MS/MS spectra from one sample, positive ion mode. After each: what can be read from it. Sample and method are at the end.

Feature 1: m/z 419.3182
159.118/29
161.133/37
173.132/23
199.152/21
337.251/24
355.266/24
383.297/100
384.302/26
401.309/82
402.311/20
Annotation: Likely formula C26H42O4 ([M+H]+, ion C26H43O4+). Likely class: Steroids and steroid derivatives. Confidence 0.87. Retention 6.6 min.
Peaks:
- m/z 159.118 C12H15+
- m/z 161.133 C12H17+
- m/z 173.132 C13H17+
- m/z 337.251 C24H33O+ loss of C2H10O3
- m/z 355.266 C24H35O2+ loss of C2H8O2
- m/z 383.297 C26H39O2+ loss of 2 H2O
- m/z 401.309 C26H41O3+ loss of H2O

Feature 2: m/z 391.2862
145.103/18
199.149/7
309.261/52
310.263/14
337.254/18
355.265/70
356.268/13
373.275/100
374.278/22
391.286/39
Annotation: 12-Ketolithocholic acid, C24H38O4, [M+H]+, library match (level 2). SMILES CC(CCC(=O)O)C1CCC2C3CCC4CC(O)CCC4(C)C3CC(=O)C12C. Compound class: Lipids and lipid-like molecules > Steroids and steroid derivatives. Retention 6.3 min.
Peaks:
- m/z 145.103 C11H13+
- m/z 199.149 C15H19+
- m/z 309.261 C23H33+ loss of CH6O4
- m/z 337.254 C24H33O+ loss of 3 H2O
- m/z 355.265 C24H35O2+ loss of 2 H2O
- m/z 373.275 C24H37O3+ loss of H2O
- m/z 391.286 C24H39O4+ precursor

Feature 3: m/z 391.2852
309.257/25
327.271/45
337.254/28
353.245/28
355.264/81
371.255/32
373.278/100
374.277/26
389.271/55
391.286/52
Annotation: Ion formula C24H39O4+; adduct and structure open. Likely class: Steroids and steroid derivatives. Confidence 1.00. Retention 6.0 min.
Peaks:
- m/z 309.257 C23H33+ loss of CH6O4
- m/z 327.271 C23H35O+ loss of CH2O2 + H2O
- m/z 337.254 C24H33O+ loss of 3 H2O
- m/z 355.264 C24H35O2+ loss of 2 H2O
- m/z 373.278 C24H37O3+ loss of H2O
- m/z 391.286 C24H39O4+ precursor

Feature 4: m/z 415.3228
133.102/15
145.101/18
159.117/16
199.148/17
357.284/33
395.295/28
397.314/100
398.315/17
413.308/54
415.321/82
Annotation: Ion formula C27H43O3+; adduct and structure open. Likely class: Steroids and steroid derivatives. Confidence 0.94. Retention 5.9 min.
Peaks:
- m/z 133.102 C10H13+
- m/z 145.101 C11H13+
- m/z 159.117 C12H15+
- m/z 199.148 C15H19+
- m/z 357.284 C24H37O2+ loss of C3H6O
- m/z 397.314 C27H41O2+ loss of H2O
- m/z 415.321 C27H43O3+ precursor

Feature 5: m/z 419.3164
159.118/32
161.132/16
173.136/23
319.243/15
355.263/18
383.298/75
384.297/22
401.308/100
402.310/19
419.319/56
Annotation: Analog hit: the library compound | COC(=O)CCC(C)C1CCC2C3CC(=O)C4CC(O)CCC4(C)C3CCC12C | [M+H]+ | delta +14.0157 | +CH2. So [M+H]+ of C26H42O4. The formula is firmer than the structure. Retention 7.0 min.
Peaks:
- m/z 159.118 C12H15+
- m/z 161.132 C12H17+
- m/z 319.243 C24H31+
- m/z 355.263 C24H35O2+ loss of C2H8O2
- m/z 383.298 C26H39O2+ loss of 2 H2O
- m/z 401.308 C26H41O3+ loss of H2O
- m/z 419.319 C26H43O4+ precursor

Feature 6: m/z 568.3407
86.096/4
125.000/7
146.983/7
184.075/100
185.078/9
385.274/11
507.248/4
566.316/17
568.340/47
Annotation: Ion formula C30H51NO7P+; adduct and structure open. Likely class: Glycerophospholipids. Confidence 0.99. Retention 7.2 min.
Peaks:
- m/z 86.096 C5H12N+
- m/z 125.000 C2H6O4P+
- m/z 146.983 C4H4O4P+
- m/z 184.075 C5H15NO4P+
- m/z 568.340 C30H51NO7P+ precursor

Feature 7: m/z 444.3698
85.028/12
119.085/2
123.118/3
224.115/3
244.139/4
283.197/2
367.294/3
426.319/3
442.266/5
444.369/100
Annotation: [M+H]+ of CAR 18:0;O, C25H49NO5 (rule-based lipid annotation). Retention 6.6 min.
Peaks:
- m/z 85.028 C4H5O2+
- m/z 119.085 C9H11+
- m/z 123.118 C9H15+
- m/z 444.369 C25H50NO5+ precursor

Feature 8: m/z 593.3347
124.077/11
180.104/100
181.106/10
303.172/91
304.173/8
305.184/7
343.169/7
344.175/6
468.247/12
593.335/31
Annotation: Likely formula C33H44N4O6 ([M+H]+, ion C33H45N4O6+). Likely class: Tetrapyrroles and derivatives. Confidence 0.96. Retention 6.1 min.
Candidates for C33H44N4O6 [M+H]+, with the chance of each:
- Urobilinogen, CCC1=C(C)C(Cc2[nH]c(Cc3[nH]c(CC4NC(=O)C(C)=C4CC)c(C)c3CCC(=O)O)c(CCC(=O)O)c2C)NC1=O, p=0.47
- CCC1=C(C)C(Cc2[nH]c(Cc3[nH]c(CC4NC(=O)C(CC)=C4C)c(C)c3CCC(=O)O)c(CCC(=O)O)c2C)NC1=O, p=0.14
- not listed, p=0.39
Peaks:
- m/z 124.077 C7H10NO+
- m/z 180.104 C10H14NO2+
- m/z 303.172 C17H23N2O3+
- m/z 305.184 C12H25N4O5+
- m/z 593.335 C33H45N4O6+ precursor

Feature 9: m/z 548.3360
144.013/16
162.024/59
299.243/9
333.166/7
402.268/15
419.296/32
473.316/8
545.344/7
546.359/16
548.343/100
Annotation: Not annotated. Retention 6.7 min.

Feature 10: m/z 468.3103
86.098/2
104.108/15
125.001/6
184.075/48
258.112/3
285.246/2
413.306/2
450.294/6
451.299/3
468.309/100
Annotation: Lipid: LPC 14:0 (C22H46NO7P, [M+H]+). Retention 6.8 min.
Peaks:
- m/z 86.098 C5H12N+
- m/z 104.108 C5H14NO+
- m/z 125.001 C2H6O4P+
- m/z 258.112 C8H21NO6P+
- m/z 285.246 C17H33O3+
- m/z 413.306 C20H46O6P+ loss of C2HNO
- m/z 468.309 C22H47NO7P+ precursor

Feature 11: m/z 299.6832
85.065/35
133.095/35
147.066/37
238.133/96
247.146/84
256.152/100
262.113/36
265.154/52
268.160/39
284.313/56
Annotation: Unassigned. Retention 6.6 min.

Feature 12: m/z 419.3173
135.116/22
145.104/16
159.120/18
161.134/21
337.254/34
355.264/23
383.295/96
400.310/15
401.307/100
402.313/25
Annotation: Likely formula C26H42O4 ([M+H]+, ion C26H43O4+). Likely class: Steroids and steroid derivatives. Confidence 0.87. Retention 6.6 min.
Peaks:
- m/z 135.116 C10H15+
- m/z 161.134 C12H17+
- m/z 337.254 C24H33O+ loss of C2H10O3
- m/z 355.264 C24H35O2+ loss of C2H8O2
- m/z 383.295 C26H39O2+ loss of 2 H2O
- m/z 401.307 C26H41O3+ loss of H2O

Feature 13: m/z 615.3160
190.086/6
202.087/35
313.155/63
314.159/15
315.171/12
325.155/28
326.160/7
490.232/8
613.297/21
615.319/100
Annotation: Likely formula C33H44N4O6 ([M+Na]+, ion C33H44N4NaO6+). Likely class: Tetrapyrroles and derivatives. Confidence 0.91. Retention 5.9 min.
Candidates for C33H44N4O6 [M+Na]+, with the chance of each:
- CCC1=C(C)C(Cc2[nH]c(Cc3[nH]c(CC4NC(=O)C(CC)=C4C)c(C)c3CCC(=O)O)c(CCC(=O)O)c2C)NC1=O, p=0.27
- Urobilinogen, CCC1=C(C)C(Cc2[nH]c(Cc3[nH]c(CC4NC(=O)C(C)=C4CC)c(C)c3CCC(=O)O)c(CCC(=O)O)c2C)NC1=O, p=0.26
- not listed, p=0.47

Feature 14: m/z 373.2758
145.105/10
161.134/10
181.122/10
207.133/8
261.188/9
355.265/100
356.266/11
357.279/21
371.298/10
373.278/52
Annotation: Ion formula C24H37O3+; adduct and structure open. Likely class: Steroids and steroid derivatives. Confidence 0.96. Retention 6.5 min.
Peaks:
- m/z 161.134 C12H17+
- m/z 181.122 C11H17O2+
- m/z 261.188 C17H25O2+
- m/z 355.265 C24H35O2+ loss of H2O
- m/z 373.278 C24H37O3+ precursor

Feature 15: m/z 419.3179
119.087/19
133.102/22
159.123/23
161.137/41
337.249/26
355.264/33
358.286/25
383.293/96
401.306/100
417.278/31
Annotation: Ion formula C26H43O4+; adduct and structure open. Likely class: Steroids and steroid derivatives. Confidence 0.97. Retention 6.7 min.
Peaks:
- m/z 119.087 C9H11+
- m/z 133.102 C10H13+
- m/z 355.264 C24H35O2+ loss of C2H8O2
- m/z 383.293 C26H39O2+ loss of 2 H2O
- m/z 401.306 C26H41O3+ loss of H2O

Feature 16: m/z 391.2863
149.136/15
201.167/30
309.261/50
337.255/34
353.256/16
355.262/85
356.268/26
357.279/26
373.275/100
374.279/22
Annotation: Ion formula C24H39O4+; adduct and structure open. Likely class: Steroids and steroid derivatives. Confidence 0.99. Retention 6.3 min.
Peaks:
- m/z 201.167 C15H21+
- m/z 309.261 C23H33+ loss of CH6O4
- m/z 337.255 C24H33O+ loss of 3 H2O
- m/z 355.262 C24H35O2+ loss of 2 H2O
- m/z 373.275 C24H37O3+ loss of H2O

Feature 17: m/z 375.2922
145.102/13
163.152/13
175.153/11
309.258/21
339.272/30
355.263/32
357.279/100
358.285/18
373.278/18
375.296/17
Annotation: Tentative composition C24H39O3+. Likely class: Steroids and steroid derivatives. Confidence 0.87. Retention 6.3 min.
Peaks:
- m/z 145.102 C11H13+
- m/z 309.258 C23H33+ loss of CH6O3
- m/z 339.272 C24H35O+ loss of 2 H2O
- m/z 357.279 C24H37O2+ loss of H2O

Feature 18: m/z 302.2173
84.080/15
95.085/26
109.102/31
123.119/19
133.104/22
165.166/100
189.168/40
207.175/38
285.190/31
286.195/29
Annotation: Ion formula C16H32NO2S+; adduct and structure open. Confidence 0.97. Retention 6.0 min.
Peaks:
- m/z 84.080 C5H10N+
- m/z 95.085 C7H11+
- m/z 109.102 C8H13+
- m/z 133.104 C7H17S+
- m/z 165.166 C12H21+
- m/z 189.168 C11H25S+
- m/z 207.175 C14H23O+ loss of C2H9NOS
- m/z 285.190 C16H29O2S+ loss of NH3

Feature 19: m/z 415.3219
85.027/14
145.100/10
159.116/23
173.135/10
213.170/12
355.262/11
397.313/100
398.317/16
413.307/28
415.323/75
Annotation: Ion formula C27H43O3+; adduct and structure open. Likely class: Steroids and steroid derivatives. Confidence 0.96. Retention 5.9 min.
Peaks:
- m/z 85.027 C4H5O2+
- m/z 159.116 C12H15+
- m/z 173.135 C13H17+
- m/z 355.262 C24H35O2+ loss of C3H8O
- m/z 397.313 C27H41O2+ loss of H2O
- m/z 415.323 C27H43O3+ precursor

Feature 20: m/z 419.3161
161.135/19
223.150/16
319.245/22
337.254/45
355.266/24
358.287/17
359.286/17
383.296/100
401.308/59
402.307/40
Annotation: Ion formula C26H43O4+; adduct and structure open. Likely class: Steroids and steroid derivatives. Confidence 0.98. Retention 6.7 min.
Peaks:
- m/z 161.135 C12H17+
- m/z 223.150 C17H19+
- m/z 319.245 C24H31+
- m/z 337.254 C24H33O+ loss of C2H10O3
- m/z 355.266 C24H35O2+ loss of C2H8O2
- m/z 383.296 C26H39O2+ loss of 2 H2O
- m/z 401.308 C26H41O3+ loss of H2O

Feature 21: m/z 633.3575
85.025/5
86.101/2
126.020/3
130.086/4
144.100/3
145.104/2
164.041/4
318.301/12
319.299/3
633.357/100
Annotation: Unassigned. Retention 6.7 min.

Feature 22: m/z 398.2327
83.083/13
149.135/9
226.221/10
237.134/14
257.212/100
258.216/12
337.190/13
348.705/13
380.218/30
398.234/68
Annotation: [M+H]+ of LPE 12:0, C17H36NO7P (rule-based lipid annotation). Retention 5.8 min.
Peaks:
- m/z 257.212 C15H29O3+
- m/z 380.218 C17H35NO6P+ loss of H2O
- m/z 398.234 C17H37NO7P+ precursor

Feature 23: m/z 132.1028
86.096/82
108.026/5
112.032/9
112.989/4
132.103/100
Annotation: Likely formula C6H13NO2 ([M+H]+, ion C6H14NO2+). Likely class: Carboxylic acids and derivatives. Confidence 0.96. Retention 6.0 min.
Candidates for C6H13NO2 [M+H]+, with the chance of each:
- Isoleucine, CCC(C)C(N)C(=O)O, p=0.27
- Leucine, CC(C)CC(N)C(=O)O, p=0.05
- not listed, p=0.68
Peaks:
- m/z 86.096 C5H12N+ loss of CH2O2
- m/z 132.103 C6H14NO2+ precursor

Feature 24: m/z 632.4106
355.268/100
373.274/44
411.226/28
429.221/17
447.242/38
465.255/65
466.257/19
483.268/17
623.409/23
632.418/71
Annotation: No confident match or formula. Retention 5.8 min.

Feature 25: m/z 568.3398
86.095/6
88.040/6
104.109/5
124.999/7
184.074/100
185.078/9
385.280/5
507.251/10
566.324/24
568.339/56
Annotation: Ion formula C30H51NO7P+; adduct and structure open. Likely class: Glycerophospholipids. Confidence 0.99. Retention 7.3 min.
Peaks:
- m/z 88.040 C3H6NO2+
- m/z 104.109 C5H14NO+
- m/z 184.074 C5H15NO4P+
- m/z 568.339 C30H51NO7P+ precursor

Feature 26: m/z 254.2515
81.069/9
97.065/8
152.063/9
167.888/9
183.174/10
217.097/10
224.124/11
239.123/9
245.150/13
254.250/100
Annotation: No annotation. Retention 6.1 min.

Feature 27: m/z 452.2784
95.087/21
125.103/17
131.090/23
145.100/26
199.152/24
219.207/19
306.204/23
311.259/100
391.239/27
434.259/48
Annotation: Fragments are those of a lysophosphatidylethanolamine. Mass fits LPE 16:1, C21H42NO7P, as [M+H]+. Double-bond position and branching are not determined. Retention 7.0 min.
Peaks:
- m/z 95.087 C7H11+
- m/z 311.259 C19H35O3+

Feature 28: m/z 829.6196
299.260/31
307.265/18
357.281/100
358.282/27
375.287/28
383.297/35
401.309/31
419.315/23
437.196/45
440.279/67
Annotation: Not annotated. Retention 7.0 min.

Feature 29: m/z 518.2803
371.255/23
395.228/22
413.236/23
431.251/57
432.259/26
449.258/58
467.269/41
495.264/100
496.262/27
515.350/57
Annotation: Not annotated. Retention 6.3 min.

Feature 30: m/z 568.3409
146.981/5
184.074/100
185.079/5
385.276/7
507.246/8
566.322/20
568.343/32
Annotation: Ion formula C30H51NO7P+; adduct and structure open. Likely class: Glycerophospholipids. Confidence 0.99. Retention 7.2 min.
Peaks:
- m/z 184.074 C5H15NO4P+
- m/z 568.343 C30H51NO7P+ precursor

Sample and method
Organism or sample type: Mus musculus
Acquired on: maXis
Study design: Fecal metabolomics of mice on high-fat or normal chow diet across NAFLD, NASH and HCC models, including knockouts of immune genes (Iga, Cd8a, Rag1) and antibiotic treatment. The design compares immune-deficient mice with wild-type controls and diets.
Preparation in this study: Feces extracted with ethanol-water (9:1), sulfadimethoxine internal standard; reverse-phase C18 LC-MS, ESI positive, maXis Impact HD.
Sample metadata: method: reverse phase C18, ESI positive, maXis Impact HD; strain: C57Bl/6; extract: ethanol-water (9:1); antibiotics: none; time: 6 months; treatment: high-fat diet; material: feces; health: NASH, obese, no b or t cells
Study: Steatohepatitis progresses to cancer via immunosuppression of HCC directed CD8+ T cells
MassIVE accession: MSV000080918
